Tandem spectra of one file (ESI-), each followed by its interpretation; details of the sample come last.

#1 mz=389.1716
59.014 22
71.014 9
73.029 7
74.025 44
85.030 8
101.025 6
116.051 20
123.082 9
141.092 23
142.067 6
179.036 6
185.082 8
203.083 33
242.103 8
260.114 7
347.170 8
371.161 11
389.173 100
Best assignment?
Ion formula probably C20H25N2O6-. CE 27.5.
Peak assignments: 59.014: C2H3O2-; 71.014: C3H3O2-; 73.029: C3H5O2-; 74.025: C2H4NO2-; 85.030: C4H5O2-; 101.025: C4H5O3-; 116.051: C8H6N-; 123.082: C8H11O-; 141.092: C8H13O2-; 142.067: C10H8N-; 179.036: C9H7O4-; 185.082: C9H13O4-; 203.083: C11H11N2O2-; 242.103: C11H16NO5-; 260.114: C11H18NO6-; 371.161: C20H23N2O5- (H2O lost); 389.173: C20H25N2O6- precursor

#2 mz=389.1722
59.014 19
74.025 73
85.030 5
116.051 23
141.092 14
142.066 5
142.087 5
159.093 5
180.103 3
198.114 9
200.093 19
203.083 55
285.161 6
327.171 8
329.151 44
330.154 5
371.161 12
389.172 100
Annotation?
Ion formula probably C20H25N2O6-. CE 27.5.
Peak assignments: 59.014: C2H3O2-; 74.025: C2H4NO2-; 85.030: C4H5O2-; 116.051: C8H6N-; 141.092: C8H13O2-; 142.066: C10H8N-; 142.087: C7H12NO2-; 159.093: C10H11N2-; 180.103: C10H14NO2-; 198.114: C10H16NO3-; 200.093: C9H14NO4-; 203.083: C11H11N2O2-; 285.161: C17H21N2O2-; 327.171: C19H23N2O3- (CH2O3 lost); 329.151: C18H21N2O4- (C2H4O2 lost); 371.161: C20H23N2O5- (H2O lost); 389.172: C20H25N2O6- precursor

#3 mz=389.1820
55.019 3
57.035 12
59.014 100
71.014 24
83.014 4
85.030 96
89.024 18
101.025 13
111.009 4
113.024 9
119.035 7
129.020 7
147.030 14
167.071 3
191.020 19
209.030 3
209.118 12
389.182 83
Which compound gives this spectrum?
Ion C18H29O9-, likely [M-H]- of C18H30O9; structure open. Likely class: Fatty Acyls. CE 27.5.
Peak assignments: 57.035: C3H5O-; 59.014: C2H3O2-; 71.014: C3H3O2-; 85.030: C4H5O2-; 89.024: C3H5O3-; 101.025: C4H5O3-; 111.009: C5H3O3-; 113.024: C5H5O3-; 119.035: C4H7O4-; 129.020: C5H5O4-; 147.030: C5H7O5-; 191.020: C6H7O7-; 209.118: C12H17O3-; 389.182: C18H29O9- precursor

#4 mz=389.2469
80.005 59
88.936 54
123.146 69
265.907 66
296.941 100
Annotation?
Unknown. CE 27.5.

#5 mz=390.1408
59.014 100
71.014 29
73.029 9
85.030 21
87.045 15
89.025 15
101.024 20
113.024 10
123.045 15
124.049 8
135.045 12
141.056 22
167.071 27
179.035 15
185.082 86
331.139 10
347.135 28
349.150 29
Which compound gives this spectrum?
Ion formula C16H24NO10-; adduct and structure open. CE 27.5.
Peak assignments: 59.014: C2H3O2-; 71.014: C3H3O2-; 73.029: C3H5O2-; 85.030: C4H5O2-; 87.045: C4H7O2-; 89.025: C3H5O3-; 101.024: C4H5O3-; 113.024: C5H5O3-; 123.045: C7H7O2-; 135.045: C8H7O2-; 141.056: C7H9O3-; 167.071: C9H11O3-; 179.035: C9H7O4-; 185.082: C9H13O4-; 331.139: C15H23O8- (CHNO2 lost); 347.135: C15H23O9- (HNCO lost)

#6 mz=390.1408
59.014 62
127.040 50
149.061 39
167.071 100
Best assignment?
Ion formula C16H24NO10-; adduct and structure open. CE 27.5.
Peak assignments: 59.014: C2H3O2-; 127.040: C6H7O3-; 149.061: C9H9O2-; 167.071: C9H11O3-

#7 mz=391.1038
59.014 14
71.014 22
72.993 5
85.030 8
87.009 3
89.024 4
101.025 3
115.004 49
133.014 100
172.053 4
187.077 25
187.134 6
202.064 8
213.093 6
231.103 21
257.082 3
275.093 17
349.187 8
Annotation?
Ion C19H19O9-, likely [M-H]- of C19H20O9; structure open. CE 27.5.
Peak assignments: 59.014: C2H3O2-; 71.014: C3H3O2-; 72.993: C2HO3-; 85.030: C4H5O2-; 115.004: C4H3O4-; 133.014: C4H5O5-; 187.077: C12H11O2-; 213.093: C14H13O2-; 231.103: C14H15O3-; 275.093: C15H15O5-

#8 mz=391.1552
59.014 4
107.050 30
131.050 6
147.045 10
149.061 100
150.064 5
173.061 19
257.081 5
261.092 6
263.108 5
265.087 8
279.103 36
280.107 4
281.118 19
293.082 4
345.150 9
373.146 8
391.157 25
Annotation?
Ion formula C24H23O5-; adduct and structure open. CE 27.5.
Peak assignments: 59.014: C2H3O2-; 107.050: C7H7O-; 131.050: C9H7O-; 147.045: C9H7O2-; 149.061: C9H9O2-; 173.061: C11H9O2-; 257.081: C15H13O4-; 261.092: C18H13O2-; 263.108: C18H15O2-; 265.087: C17H13O3-; 279.103: C18H15O3-; 281.118: C18H17O3-; 345.150: C23H21O3- (CH2O2 lost); 373.146: C24H21O4- (H2O lost); 391.157: C24H23O5- precursor

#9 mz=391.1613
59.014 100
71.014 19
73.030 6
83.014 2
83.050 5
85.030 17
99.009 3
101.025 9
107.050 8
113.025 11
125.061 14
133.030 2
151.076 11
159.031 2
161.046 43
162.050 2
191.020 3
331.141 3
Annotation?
Ion formula C17H27O10-; adduct and structure open. CE 27.5.
Peak assignments: 59.014: C2H3O2-; 71.014: C3H3O2-; 73.030: C3H5O2-; 83.050: C5H7O-; 85.030: C4H5O2-; 101.025: C4H5O3-; 107.050: C7H7O-; 113.025: C5H5O3-; 125.061: C7H9O2-; 151.076: C9H11O2-; 161.046: C6H9O5-

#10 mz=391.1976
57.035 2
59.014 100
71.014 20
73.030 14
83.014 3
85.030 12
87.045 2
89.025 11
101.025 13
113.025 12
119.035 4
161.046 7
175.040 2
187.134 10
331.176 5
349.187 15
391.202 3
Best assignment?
Ion C18H31O9-, likely [M-H]- of C18H32O9; structure open. Likely class: Prenol lipids. CE 27.5.
Peak assignments: 59.014: C2H3O2-; 71.014: C3H3O2-; 73.030: C3H5O2-; 85.030: C4H5O2-; 89.025: C3H5O3-; 101.025: C4H5O3-; 113.025: C5H5O3-; 119.035: C4H7O4-; 161.046: C6H9O5-; 187.134: C10H19O3-; 331.176: C16H27O7- (C2H4O2 lost); 349.187: C16H29O8- (C2H2O lost); 391.202: C18H31O9- precursor

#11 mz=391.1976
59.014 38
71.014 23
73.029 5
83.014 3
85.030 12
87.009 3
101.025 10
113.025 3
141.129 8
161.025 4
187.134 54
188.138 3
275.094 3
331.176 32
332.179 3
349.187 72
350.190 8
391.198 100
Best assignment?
Ion formula C18H31O9-; adduct and structure open. CE 27.5.
Peak assignments: 59.014: C2H3O2-; 71.014: C3H3O2-; 73.029: C3H5O2-; 83.014: C4H3O2-; 85.030: C4H5O2-; 101.025: C4H5O3-; 113.025: C5H5O3-; 141.129: C9H17O-; 161.025: C9H5O3-; 187.134: C10H19O3-; 331.176: C16H27O7- (C2H4O2 lost); 349.187: C16H29O8- (C2H2O lost); 391.198: C18H31O9- precursor

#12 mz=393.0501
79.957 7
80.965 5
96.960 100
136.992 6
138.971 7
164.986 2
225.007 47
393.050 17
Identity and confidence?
Ion formula probably C14H17O11S-. CE 27.5.
Peak assignments: 80.965: HO3S-; 96.960: HO4S-; 136.992: C3H5O4S-; 138.971: C2H3O5S-; 225.007: C6H9O7S-; 393.050: C14H17O11S- precursor

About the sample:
Study organism: Leonurus japonicus
Acquired on: Q Exactive
Data set: Reference metabolome of Leonurus japonicus, several tissues, redundant spectra removed
